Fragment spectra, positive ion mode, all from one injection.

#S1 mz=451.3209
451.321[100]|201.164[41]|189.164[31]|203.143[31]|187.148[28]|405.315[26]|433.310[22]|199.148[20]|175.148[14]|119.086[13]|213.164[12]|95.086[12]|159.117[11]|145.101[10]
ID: Tentative: Dysolenticin B (C30H42O3, [M+H]+), CC(C)=CC1C=C(C2CCC3(C)C4=CCC5C(C)(C)C(=O)CCC5(C)C4CCC23C)C(=O)O1, or a close isomer. Class: Lipids and lipid-like molecules > Prenol lipids. It comes off at 5.2 min.
Peaks: 451.321: C30H43O3+ precursor | 433.310: C30H41O2+ (loss of H2O) | 405.315: C29H41O+ (loss of CH2O2) | 213.164: C16H21+ | 201.164: C15H21+ | 199.148: C15H19+ | 189.164: C14H21+ | 187.148: C14H19+ | 175.148: C13H19+ | 159.117: C12H15+ | 145.101: C11H13+ | 119.086: C9H11+

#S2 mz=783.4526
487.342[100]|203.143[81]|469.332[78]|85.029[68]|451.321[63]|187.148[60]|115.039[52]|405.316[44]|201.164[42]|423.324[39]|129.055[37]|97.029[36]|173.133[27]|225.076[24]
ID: Likely formula C41H66O14 ([M+H]+, ion C41H67O14+). It comes off at 5.2 min.
Peaks: 487.342: C30H47O5+ | 469.332: C30H45O4+ | 451.321: C30H43O3+ | 405.316: C29H41O+ | 225.076: C11H13O5+ | 203.143: C14H19O+ | 201.164: C15H21+ | 187.148: C14H19+ | 173.133: C13H17+ | 129.055: C6H9O3+ | 115.039: C5H7O3+ | 97.029: C5H5O2+ | 85.029: C4H5O2+

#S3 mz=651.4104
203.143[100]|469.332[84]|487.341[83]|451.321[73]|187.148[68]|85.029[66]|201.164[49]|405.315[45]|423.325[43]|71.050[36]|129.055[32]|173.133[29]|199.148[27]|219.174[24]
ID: Likely formula C36H58O10 ([M+H]+, ion C36H59O10+). It comes off at 5.2 min.
Peaks: 487.341: C30H47O5+ | 469.332: C30H45O4+ | 423.325: C29H43O2+ | 219.174: C15H23O+ | 203.143: C14H19O+ | 201.164: C15H21+ | 199.148: C15H19+ | 187.148: C14H19+ | 173.133: C13H17+ | 129.055: C6H9O3+ | 85.029: C4H5O2+ | 71.050: C4H7O+
Chance of each structure for C36H58O10 [M+H]+: CC1OC(OC(=O)C23CCC(C)(C)C(O)C2C2=CCC4C5(C)CC(O)C(O)C(C)(CO)C5CCC4(C)C2(C)CC3)C(O)C(O)C1O (in silico) 0.09 | CC1OC(OC2C(O)CC3(C)C(CCC4(C)C3CC=C3C5CC(C)(C)CCC5(C(=O)O)C(O)CC34C)C2(C)CO)C(O)C(O)C1O 0.04 | other 0.87

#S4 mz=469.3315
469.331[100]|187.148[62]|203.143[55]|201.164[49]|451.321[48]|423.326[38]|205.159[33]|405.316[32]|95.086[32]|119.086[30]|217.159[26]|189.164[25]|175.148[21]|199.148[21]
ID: Level 3: related to the [M+H-H2O]+ ion of Asiatic Acid, CC1CCC2(C(=O)O)CCC3(C)C(=CCC4C5(C)CC(O)C(O)C(C)(CO)C5CCC43C)C2C1C, with -H2 (-2.0157 Da). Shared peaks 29, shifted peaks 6. That gives C30H45O4+. The link is tentative. May be an in-source fragment of S2. It comes off at 5.2 min.
Peaks: 469.331: C30H45O4+ precursor | 451.321: C30H43O3+ (loss of H2O) | 423.326: C29H43O2+ (loss of CH2O2) | 405.316: C29H41O+ (loss of CH2O2 + H2O) | 217.159: C15H21O+ | 205.159: C14H21O+ | 203.143: C14H19O+ | 201.164: C15H21+ | 199.148: C15H19+ | 189.164: C14H21+ | 187.148: C14H19+ | 175.148: C13H19+ | 119.086: C9H11+ | 95.086: C7H11+

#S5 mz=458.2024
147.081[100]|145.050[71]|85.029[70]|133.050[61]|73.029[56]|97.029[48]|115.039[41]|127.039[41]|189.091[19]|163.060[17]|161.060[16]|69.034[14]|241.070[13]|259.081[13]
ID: Likely formula C21H28O10 ([M+NH4]+, ion C21H32NO10+). It comes off at 5.2 min.
Peaks: 259.081: C11H15O7+ | 189.091: C12H13O2+ | 163.060: C6H11O5+ | 161.060: C10H9O2+ | 147.081: C10H11O+ | 145.050: C6H9O4+ | 133.050: C5H9O4+ | 127.039: C6H7O3+ | 115.039: C5H7O3+ | 97.029: C5H5O2+ | 85.029: C4H5O2+ | 73.029: C3H5O2+ | 69.034: C4H5O+

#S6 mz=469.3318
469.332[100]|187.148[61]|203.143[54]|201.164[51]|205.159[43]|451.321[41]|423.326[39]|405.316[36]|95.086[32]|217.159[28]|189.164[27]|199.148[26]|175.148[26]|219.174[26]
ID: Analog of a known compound (C=C(C)C1CCC2(C(=O)O)CCC3(C)C(CCC4C5(C)CCC(=O)C(C)(C)C5C(O)CC43C)C12); mass difference -2.0157, -H2. (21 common, 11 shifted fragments) Likely C30H44O4, observed as [M+H]+. Treat the relationship as a lead only. Co-elutes with S2, which gives this ion as a fragment: possibly formed in the source. It comes off at 5.2 min.
Peaks: 469.332: C30H45O4+ precursor | 451.321: C30H43O3+ (loss of H2O) | 405.316: C29H41O+ (loss of CH2O2 + H2O) | 219.174: C15H23O+ | 217.159: C15H21O+ | 205.159: C14H21O+ | 203.143: C14H19O+ | 201.164: C15H21+ | 199.148: C15H19+ | 189.164: C14H21+ | 187.148: C14H19+ | 175.148: C13H19+ | 95.086: C7H11+

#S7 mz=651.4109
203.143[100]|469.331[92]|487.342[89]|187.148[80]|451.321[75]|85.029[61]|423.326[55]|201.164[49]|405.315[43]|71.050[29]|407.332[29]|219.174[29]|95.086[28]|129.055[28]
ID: Likely formula C36H58O10 ([M+H]+, ion C36H59O10+). It comes off at 5.2 min.
Peaks: 487.342: C30H47O5+ | 469.331: C30H45O4+ | 423.326: C29H43O2+ | 407.332: C29H43O+ | 219.174: C15H23O+ | 203.143: C14H19O+ | 201.164: C15H21+ | 187.148: C14H19+ | 129.055: C6H9O3+ | 95.086: C7H11+ | 85.029: C4H5O2+ | 71.050: C4H7O+
Chance of each structure for C36H58O10 [M+H]+: CC1OC(OC(=O)C23CCC(C)(C)C(O)C2C2=CCC4C5(C)CC(O)C(O)C(C)(CO)C5CCC4(C)C2(C)CC3)C(O)C(O)C1O (in silico) 0.09 | CC1OC(OC2C(O)CC3(C)C(CCC4(C)C3CC=C3C5CC(C)(C)CCC5(C(=O)O)C(O)CC34C)C2(C)CO)C(O)C(O)C1O 0.04 | other 0.87

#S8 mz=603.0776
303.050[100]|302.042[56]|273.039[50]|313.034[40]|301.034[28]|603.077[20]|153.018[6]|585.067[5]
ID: Composition C30H19O14+; not identified further. Likely class: Flavonoids. It comes off at 5.2 min.
Peaks: 603.077: C30H19O14+ precursor | 585.067: C30H17O13+ (loss of H2O) | 313.034: C16H9O7+ | 303.050: C15H11O7+ | 302.042: C15H10O7+• | 301.034: C15H9O7+ | 273.039: C14H9O6+ | 153.018: C7H5O4+

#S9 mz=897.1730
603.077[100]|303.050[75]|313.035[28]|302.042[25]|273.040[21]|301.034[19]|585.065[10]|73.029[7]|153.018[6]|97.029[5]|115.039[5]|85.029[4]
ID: Likely formula C41H36O23 ([M+H]+, ion C41H37O23+). Likely class: Flavonoids. It comes off at 5.2 min.
Peaks: 603.077: C30H19O14+ | 585.065: C30H17O13+ | 313.035: C16H9O7+ | 303.050: C15H11O7+ | 302.042: C15H10O7+• | 301.034: C15H9O7+ | 273.040: C14H9O6+ | 153.018: C7H5O4+ | 115.039: C5H7O3+ | 97.029: C5H5O2+ | 85.029: C4H5O2+ | 73.029: C3H5O2+

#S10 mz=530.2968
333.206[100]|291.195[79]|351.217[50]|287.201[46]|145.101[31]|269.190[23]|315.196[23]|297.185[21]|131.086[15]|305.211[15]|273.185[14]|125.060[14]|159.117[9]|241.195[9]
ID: Likely formula C26H40O10 ([M+NH4]+, ion C26H44NO10+). It comes off at 5.2 min.
Peaks: 351.217: C20H31O5+ | 333.206: C20H29O4+ | 305.211: C19H29O3+ | 291.195: C18H27O3+ | 287.201: C19H27O2+ | 273.185: C18H25O2+ | 269.190: C19H25O+ | 241.195: C18H25+ | 159.117: C12H15+ | 145.101: C11H13+ | 131.086: C10H11+ | 125.060: C7H9O2+

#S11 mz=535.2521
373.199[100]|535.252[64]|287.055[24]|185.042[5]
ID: Likely formula C26H40O10 ([M+Na]+, ion C26H40NaO10+). It comes off at 5.2 min.
Peaks: 535.252: C26H40NaO10+ precursor | 373.199: C20H30NaO5+ | 287.055: C15H11O6+ | 185.042: C6H10NaO5+

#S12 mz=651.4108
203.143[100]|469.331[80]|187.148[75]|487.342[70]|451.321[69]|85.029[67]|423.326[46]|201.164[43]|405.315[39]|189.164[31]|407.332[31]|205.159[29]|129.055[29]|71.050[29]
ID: Likely formula C36H58O10 ([M+H]+, ion C36H59O10+). It comes off at 5.2 min.
Peaks: 487.342: C30H47O5+ | 469.331: C30H45O4+ | 423.326: C29H43O2+ | 407.332: C29H43O+ | 205.159: C14H21O+ | 203.143: C14H19O+ | 201.164: C15H21+ | 189.164: C14H21+ | 187.148: C14H19+ | 129.055: C6H9O3+ | 85.029: C4H5O2+ | 71.050: C4H7O+
Chance of each structure for C36H58O10 [M+H]+: CC1OC(OC(=O)C23CCC(C)(C)C(O)C2C2=CCC4C5(C)CC(O)C(O)C(C)(CO)C5CCC4(C)C2(C)CC3)C(O)C(O)C1O (in silico) 0.09 | CC1OC(OC2C(O)CC3(C)C(CCC4(C)C3CC=C3C5CC(C)(C)CCC5(C(=O)O)C(O)CC34C)C2(C)CO)C(O)C(O)C1O 0.04 | other 0.87

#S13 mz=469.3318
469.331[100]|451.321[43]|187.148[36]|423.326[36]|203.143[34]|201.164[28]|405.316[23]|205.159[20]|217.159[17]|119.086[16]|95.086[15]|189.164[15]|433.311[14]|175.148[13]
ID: Composition C30H45O4+; not identified further. Likely class: Prenol lipids. It comes off at 5.2 min.
Peaks: 469.331: C30H45O4+ precursor | 451.321: C30H43O3+ (loss of H2O) | 433.311: C30H41O2+ (loss of 2 H2O) | 423.326: C29H43O2+ (loss of CH2O2) | 405.316: C29H41O+ (loss of CH2O2 + H2O) | 217.159: C15H21O+ | 205.159: C14H21O+ | 203.143: C14H19O+ | 201.164: C15H21+ | 189.164: C14H21+ | 187.148: C14H19+ | 175.148: C13H19+ | 119.086: C9H11+ | 95.086: C7H11+

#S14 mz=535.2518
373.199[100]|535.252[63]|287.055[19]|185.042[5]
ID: Likely formula C26H40O10 ([M+Na]+, ion C26H40NaO10+). It comes off at 5.2 min.
Peaks: 535.252: C26H40NaO10+ precursor | 373.199: C20H30NaO5+ | 287.055: C15H11O6+ | 185.042: C6H10NaO5+

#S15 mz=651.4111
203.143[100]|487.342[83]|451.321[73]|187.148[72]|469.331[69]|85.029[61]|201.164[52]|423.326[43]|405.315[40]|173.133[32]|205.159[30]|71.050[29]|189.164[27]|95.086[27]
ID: Likely formula C36H58O10 ([M+H]+, ion C36H59O10+). It comes off at 5.2 min.
Peaks: 487.342: C30H47O5+ | 469.331: C30H45O4+ | 423.326: C29H43O2+ | 205.159: C14H21O+ | 203.143: C14H19O+ | 201.164: C15H21+ | 189.164: C14H21+ | 187.148: C14H19+ | 173.133: C13H17+ | 95.086: C7H11+ | 85.029: C4H5O2+ | 71.050: C4H7O+
Chance of each structure for C36H58O10 [M+H]+: CC1OC(OC(=O)C23CCC(C)(C)C(O)C2C2=CCC4C5(C)CC(O)C(O)C(C)(CO)C5CCC4(C)C2(C)CC3)C(O)C(O)C1O (in silico) 0.09 | CC1OC(OC2C(O)CC3(C)C(CCC4(C)C3CC=C3C5CC(C)(C)CCC5(C(=O)O)C(O)CC34C)C2(C)CO)C(O)C(O)C1O 0.04 | other 0.87

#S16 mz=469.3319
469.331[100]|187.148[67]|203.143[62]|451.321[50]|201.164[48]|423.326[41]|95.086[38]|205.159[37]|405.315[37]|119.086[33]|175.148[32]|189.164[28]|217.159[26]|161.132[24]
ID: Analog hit: Asiatic Acid | CC1CCC2(C(=O)O)CCC3(C)C(=CCC4C5(C)CC(O)C(O)C(C)(CO)C5CCC43C)C2C1C | [M+H-H2O]+ | delta -2.0157 | -H2. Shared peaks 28, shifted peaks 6. That gives C30H45O4+. The link is tentative. May be an in-source fragment of S12. It comes off at 5.2 min.
Peaks: 469.331: C30H45O4+ precursor | 451.321: C30H43O3+ (loss of H2O) | 423.326: C29H43O2+ (loss of CH2O2) | 405.315: C29H41O+ (loss of CH2O2 + H2O) | 217.159: C15H21O+ | 205.159: C14H21O+ | 203.143: C14H19O+ | 201.164: C15H21+ | 189.164: C14H21+ | 187.148: C14H19+ | 175.148: C13H19+ | 161.132: C12H17+ | 119.086: C9H11+ | 95.086: C7H11+

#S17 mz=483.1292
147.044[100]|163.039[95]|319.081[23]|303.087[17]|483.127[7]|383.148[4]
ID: Composition C25H23O10+; not identified further. It comes off at 5.2 min.
Peaks: 483.127: C25H23O10+ precursor | 383.148: C22H23O6+ (loss of C3O4) | 319.081: C16H15O7+ | 303.087: C16H15O6+ | 163.039: C9H7O3+ | 147.044: C9H7O2+

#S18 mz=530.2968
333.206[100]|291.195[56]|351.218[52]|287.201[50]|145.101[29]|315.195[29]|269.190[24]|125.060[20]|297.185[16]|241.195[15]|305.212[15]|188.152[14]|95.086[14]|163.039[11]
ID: Likely formula C26H40O10 ([M+NH4]+, ion C26H44NO10+). It comes off at 5.2 min.
Peaks: 351.218: C20H31O5+ | 333.206: C20H29O4+ | 305.212: C19H29O3+ | 291.195: C18H27O3+ | 287.201: C19H27O2+ | 269.190: C19H25O+ | 241.195: C18H25+ | 163.039: C9H7O3+ | 145.101: C11H13+ | 125.060: C7H9O2+ | 95.086: C7H11+

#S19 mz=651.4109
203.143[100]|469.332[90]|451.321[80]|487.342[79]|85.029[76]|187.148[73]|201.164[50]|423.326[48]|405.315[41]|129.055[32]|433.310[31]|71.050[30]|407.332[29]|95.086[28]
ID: Likely formula C36H58O10 ([M+H]+, ion C36H59O10+). It comes off at 5.3 min.
Peaks: 487.342: C30H47O5+ | 469.332: C30H45O4+ | 423.326: C29H43O2+ | 407.332: C29H43O+ | 203.143: C14H19O+ | 201.164: C15H21+ | 187.148: C14H19+ | 129.055: C6H9O3+ | 95.086: C7H11+ | 85.029: C4H5O2+ | 71.050: C4H7O+
Chance of each structure for C36H58O10 [M+H]+: CC1OC(OC(=O)C23CCC(C)(C)C(O)C2C2=CCC4C5(C)CC(O)C(O)C(C)(CO)C5CCC4(C)C2(C)CC3)C(O)C(O)C1O (in silico) 0.09 | CC1OC(OC2C(O)CC3(C)C(CCC4(C)C3CC=C3C5CC(C)(C)CCC5(C(=O)O)C(O)CC34C)C2(C)CO)C(O)C(O)C1O 0.04 | other 0.87

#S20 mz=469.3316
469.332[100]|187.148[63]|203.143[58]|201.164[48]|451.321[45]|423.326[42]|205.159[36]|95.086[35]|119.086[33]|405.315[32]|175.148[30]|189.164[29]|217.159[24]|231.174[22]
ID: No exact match. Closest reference: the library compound, C=C(C)C1CCC2(C(=O)O)CCC3(C)C(CCC4C5(C)CCC(=O)C(C)(C)C5C(O)CC43C)C12 ([M+H]+ 471.3469), shifted by -2.0157 (-H2). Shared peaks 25, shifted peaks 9. Likely C30H44O4, observed as [M+H]+. Likely change: two fewer hydrogens (one more ring or double bond). The link is tentative. Possibly an in-source product of S15. It comes off at 5.3 min.
Peaks: 469.332: C30H45O4+ precursor | 451.321: C30H43O3+ (loss of H2O) | 405.315: C29H41O+ (loss of CH2O2 + H2O) | 231.174: C16H23O+ | 217.159: C15H21O+ | 205.159: C14H21O+ | 203.143: C14H19O+ | 201.164: C15H21+ | 189.164: C14H21+ | 187.148: C14H19+ | 175.148: C13H19+ | 119.086: C9H11+ | 95.086: C7H11+

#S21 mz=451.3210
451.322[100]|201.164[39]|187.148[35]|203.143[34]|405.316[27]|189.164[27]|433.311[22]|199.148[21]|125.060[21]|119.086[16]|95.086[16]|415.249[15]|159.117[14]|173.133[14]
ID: Composition C30H43O3+; not identified further. Likely class: Prenol lipids. Possibly an in-source product of S15. It comes off at 5.3 min.
Peaks: 451.322: C30H43O3+ precursor | 433.311: C30H41O2+ (loss of H2O) | 405.316: C29H41O+ (loss of CH2O2) | 203.143: C14H19O+ | 201.164: C15H21+ | 199.148: C15H19+ | 189.164: C14H21+ | 187.148: C14H19+ | 173.133: C13H17+ | 159.117: C12H15+ | 125.060: C7H9O2+ | 119.086: C9H11+ | 95.086: C7H11+

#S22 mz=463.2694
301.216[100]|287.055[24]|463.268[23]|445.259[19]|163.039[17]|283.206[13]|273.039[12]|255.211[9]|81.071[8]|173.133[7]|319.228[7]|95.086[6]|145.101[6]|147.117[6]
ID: Composition C26H39O7+; not identified further. It comes off at 5.3 min.
Peaks: 463.268: C26H39O7+ precursor | 445.259: C26H37O6+ (loss of H2O) | 319.228: C20H31O3+ | 301.216: C20H29O2+ | 283.206: C20H27O+ | 255.211: C19H27+ | 173.133: C13H17+ | 163.039: C9H7O3+ | 147.117: C11H15+ | 145.101: C11H13+ | 95.086: C7H11+ | 81.071: C6H9+

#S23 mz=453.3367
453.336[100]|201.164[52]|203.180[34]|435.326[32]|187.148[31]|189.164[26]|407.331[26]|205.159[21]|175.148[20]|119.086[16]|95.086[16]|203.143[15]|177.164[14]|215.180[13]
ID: Composition C30H45O3+; not identified further. Likely class: Prenol lipids. It comes off at 5.3 min.
Peaks: 453.336: C30H45O3+ precursor | 435.326: C30H43O2+ (loss of H2O) | 407.331: C29H43O+ (loss of CH2O2) | 215.180: C16H23+ | 205.159: C14H21O+ | 203.180: C15H23+ | 203.143: C14H19O+ | 201.164: C15H21+ | 189.164: C14H21+ | 187.148: C14H19+ | 177.164: C13H21+ | 175.148: C13H19+ | 119.086: C9H11+ | 95.086: C7H11+

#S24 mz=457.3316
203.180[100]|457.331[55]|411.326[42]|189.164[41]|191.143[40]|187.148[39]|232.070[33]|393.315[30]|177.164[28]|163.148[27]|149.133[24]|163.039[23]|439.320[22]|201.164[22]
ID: Level 3: related to the [M+H]+ ion of Maslinic acid, CC1(C)CCC2(C(=O)O)CCC3(C)C(=CCC4C5(C)CC(O)C(O)C(C)(C)C5CCC43C)C2C1, with -CH4 (-16.0313 Da). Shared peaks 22, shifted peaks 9. So [M+H]+ of C29H44O4. The link is tentative. It comes off at 5.3 min.
Peaks: 457.331: C29H45O4+ precursor | 411.326: C28H43O2+ (loss of CH2O2) | 393.315: C28H41O+ (loss of CH2O2 + H2O) | 203.180: C15H23+ | 201.164: C15H21+ | 191.143: C13H19O+ | 189.164: C14H21+ | 187.148: C14H19+ | 177.164: C13H21+ | 163.148: C12H19+ | 149.133: C11H17+

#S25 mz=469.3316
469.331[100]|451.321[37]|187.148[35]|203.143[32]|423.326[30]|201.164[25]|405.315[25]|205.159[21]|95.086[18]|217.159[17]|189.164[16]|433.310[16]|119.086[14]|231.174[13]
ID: Level 3: related to the [M+H]+ ion of Hederagenin, CC1(C)CCC2(C(=O)O)CCC3(C)C(=CCC4C5(C)CCC(O)C(C)(CO)C5CCC43C)C2C1, with -H4 (-4.0313 Da). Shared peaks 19, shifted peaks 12. So [M+H]+ of C30H44O4. Treat the relationship as a lead only. It comes off at 5.3 min.
Peaks: 469.331: C30H45O4+ precursor | 451.321: C30H43O3+ (loss of H2O) | 433.310: C30H41O2+ (loss of 2 H2O) | 423.326: C29H43O2+ (loss of CH2O2) | 405.315: C29H41O+ (loss of CH2O2 + H2O) | 217.159: C15H21O+ | 205.159: C14H21O+ | 203.143: C14H19O+ | 201.164: C15H21+ | 189.164: C14H21+ | 187.148: C14H19+ | 119.086: C9H11+ | 95.086: C7H11+

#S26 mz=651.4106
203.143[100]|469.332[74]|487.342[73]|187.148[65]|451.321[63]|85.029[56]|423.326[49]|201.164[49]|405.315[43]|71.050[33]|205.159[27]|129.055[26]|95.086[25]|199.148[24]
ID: Likely formula C36H58O10 ([M+H]+, ion C36H59O10+). It comes off at 5.4 min.
Peaks: 487.342: C30H47O5+ | 469.332: C30H45O4+ | 423.326: C29H43O2+ | 205.159: C14H21O+ | 203.143: C14H19O+ | 201.164: C15H21+ | 199.148: C15H19+ | 187.148: C14H19+ | 129.055: C6H9O3+ | 95.086: C7H11+ | 85.029: C4H5O2+ | 71.050: C4H7O+
Chance of each structure for C36H58O10 [M+H]+: CC1OC(OC(=O)C23CCC(C)(C)C(O)C2C2=CCC4C5(C)CC(O)C(O)C(C)(CO)C5CCC4(C)C2(C)CC3)C(O)C(O)C1O (in silico) 0.09 | CC1OC(OC2C(O)CC3(C)C(CCC4(C)C3CC=C3C5CC(C)(C)CCC5(C(=O)O)C(O)CC34C)C2(C)CO)C(O)C(O)C1O 0.04 | other 0.87

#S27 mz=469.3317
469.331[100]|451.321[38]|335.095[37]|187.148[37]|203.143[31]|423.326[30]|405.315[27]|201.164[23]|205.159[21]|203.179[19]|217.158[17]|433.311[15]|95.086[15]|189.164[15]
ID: Composition C30H45O4+; not identified further. It comes off at 5.4 min.
Peaks: 469.331: C30H45O4+ precursor | 451.321: C30H43O3+ (loss of H2O) | 433.311: C30H41O2+ (loss of 2 H2O) | 423.326: C29H43O2+ (loss of CH2O2) | 405.315: C29H41O+ (loss of CH2O2 + H2O) | 217.158: C15H21O+ | 205.159: C14H21O+ | 203.179: C15H23+ | 203.143: C14H19O+ | 201.164: C15H21+ | 189.164: C14H21+ | 187.148: C14H19+ | 95.086: C7H11+

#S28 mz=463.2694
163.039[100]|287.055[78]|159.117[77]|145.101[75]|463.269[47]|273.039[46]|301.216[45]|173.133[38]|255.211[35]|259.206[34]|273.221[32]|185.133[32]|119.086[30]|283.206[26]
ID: Composition C26H39O7+; not identified further. It comes off at 5.4 min.
Peaks: 463.269: C26H39O7+ precursor | 301.216: C20H29O2+ | 283.206: C20H27O+ | 273.221: C19H29O+ | 259.206: C18H27O+ | 255.211: C19H27+ | 185.133: C14H17+ | 173.133: C13H17+ | 163.039: C9H7O3+ | 159.117: C12H15+ | 145.101: C11H13+ | 119.086: C9H11+

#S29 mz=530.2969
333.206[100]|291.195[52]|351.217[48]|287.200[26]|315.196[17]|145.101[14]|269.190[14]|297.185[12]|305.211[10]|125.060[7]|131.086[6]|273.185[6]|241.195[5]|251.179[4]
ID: Likely formula C26H40O10 ([M+NH4]+, ion C26H44NO10+). It comes off at 5.4 min.
Peaks: 351.217: C20H31O5+ | 333.206: C20H29O4+ | 305.211: C19H29O3+ | 291.195: C18H27O3+ | 287.200: C19H27O2+ | 273.185: C18H25O2+ | 269.190: C19H25O+ | 251.179: C19H23+ | 241.195: C18H25+ | 145.101: C11H13+ | 131.086: C10H11+ | 125.060: C7H9O2+

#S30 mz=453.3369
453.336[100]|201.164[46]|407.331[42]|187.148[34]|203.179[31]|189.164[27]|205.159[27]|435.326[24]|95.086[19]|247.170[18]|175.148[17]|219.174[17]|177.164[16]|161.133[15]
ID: Composition C30H45O3+; not identified further. Likely class: Prenol lipids. It comes off at 5.4 min.
Peaks: 453.336: C30H45O3+ precursor | 435.326: C30H43O2+ (loss of H2O) | 407.331: C29H43O+ (loss of CH2O2) | 247.170: C16H23O2+ | 219.174: C15H23O+ | 205.159: C14H21O+ | 203.179: C15H23+ | 201.164: C15H21+ | 189.164: C14H21+ | 187.148: C14H19+ | 177.164: C13H21+ | 175.148: C13H19+ | 161.133: C12H17+ | 95.086: C7H11+

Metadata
Source: Euthamia graminifolia
Mass spectrometer: Orbitrap Fusion
Setting: botanical garden, adult live plants
Material: flower
Data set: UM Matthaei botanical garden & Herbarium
Tags: Plant peptides
